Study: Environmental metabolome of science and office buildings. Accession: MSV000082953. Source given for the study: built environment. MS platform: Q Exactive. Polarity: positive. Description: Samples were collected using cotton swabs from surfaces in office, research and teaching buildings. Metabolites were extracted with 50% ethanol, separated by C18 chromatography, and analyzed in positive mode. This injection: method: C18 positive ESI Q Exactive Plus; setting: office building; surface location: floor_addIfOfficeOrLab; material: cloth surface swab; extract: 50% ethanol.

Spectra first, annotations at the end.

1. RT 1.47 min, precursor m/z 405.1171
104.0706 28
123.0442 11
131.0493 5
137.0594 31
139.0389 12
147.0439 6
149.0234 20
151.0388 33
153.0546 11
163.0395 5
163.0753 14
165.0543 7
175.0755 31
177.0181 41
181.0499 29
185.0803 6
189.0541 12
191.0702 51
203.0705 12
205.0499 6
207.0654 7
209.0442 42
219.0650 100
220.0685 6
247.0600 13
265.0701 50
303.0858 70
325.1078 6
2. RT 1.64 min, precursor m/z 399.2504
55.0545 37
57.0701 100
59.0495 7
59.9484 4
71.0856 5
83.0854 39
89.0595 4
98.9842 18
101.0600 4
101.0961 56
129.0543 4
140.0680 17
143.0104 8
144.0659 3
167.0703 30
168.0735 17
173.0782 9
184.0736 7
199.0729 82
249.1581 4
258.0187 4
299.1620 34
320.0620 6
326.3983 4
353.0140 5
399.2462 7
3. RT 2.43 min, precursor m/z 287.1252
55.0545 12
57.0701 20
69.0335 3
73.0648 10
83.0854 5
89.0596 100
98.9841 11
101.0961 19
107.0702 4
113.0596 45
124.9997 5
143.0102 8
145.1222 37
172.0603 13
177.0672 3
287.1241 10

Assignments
1 (405.1171): C20H21O9+; most likely C20H20O9 as [M+H]+. No structure assigned.
Peaks: 123.0442 C7H7O2+ | 131.0493 C9H7O+ | 137.0594 C8H9O2+ | 139.0389 C7H7O3+ | 147.0439 C9H7O2+ | 149.0234 C8H5O3+ | 151.0388 C8H7O3+ | 153.0546 C8H9O3+ | 163.0395 C9H7O3+ | 163.0753 C10H11O2+ | 165.0543 C9H9O3+ | 175.0755 C11H11O2+ | 177.0181 C9H5O4+ | 181.0499 C9H9O4+ | 185.0803 C9H13O4+ | 189.0541 C11H9O3+ | 191.0702 C11H11O3+ | 203.0705 C12H11O3+ | 205.0499 C11H9O4+ | 207.0654 C11H11O4+ | 209.0442 C10H9O5+ | 219.0650 C12H11O4+ | 247.0600 C13H11O5+ | 265.0701 C13H13O6+ | 303.0858 C16H15O6+ | 325.1078 C19H17O5+
2 (399.2504): Composition C18H40O7P+; not identified further. Confidence 1.00.
Peaks: 55.0545 C4H7+ | 57.0701 C4H9+ | 59.0495 C3H7O+ | 71.0856 C5H11+ | 83.0854 C6H11+ | 89.0595 C4H9O2+ | 98.9842 H4O4P+ | 101.0961 C6H13O+ | 129.0543 C6H9O3+ | 143.0104 C2H8O5P+ | 167.0703 C9H11O3+ | 199.0729 C6H16O5P+ | 299.1620 C12H28O6P+ | 399.2462 precursor
3 (287.1252): C10H24O7P+; most likely C10H23O7P as [M+H]+. No structure assigned.
Peaks: 55.0545 C4H7+ | 57.0701 C4H9+ | 73.0648 C4H9O+ | 83.0854 C6H11+ | 89.0596 C4H9O2+ | 98.9841 H4O4P+ | 101.0961 C6H13O+ | 113.0596 C6H9O2+ | 124.9997 C2H6O4P+ | 143.0102 C2H8O5P+ | 145.1222 C8H17O2+ | 287.1241 precursor
Ranked candidates for C10H23O7P [M+H]+: 0.09 CCCCOCCOCCOP(=O)(O)OCCO (in silico) | 0.06 2-[2-(2-butoxyethoxy)ethoxy]ethyl dihydrogen phosphate, CCCCOCCOCCOCCOP(=O)(O)O (in silico) | 0.85 none of these
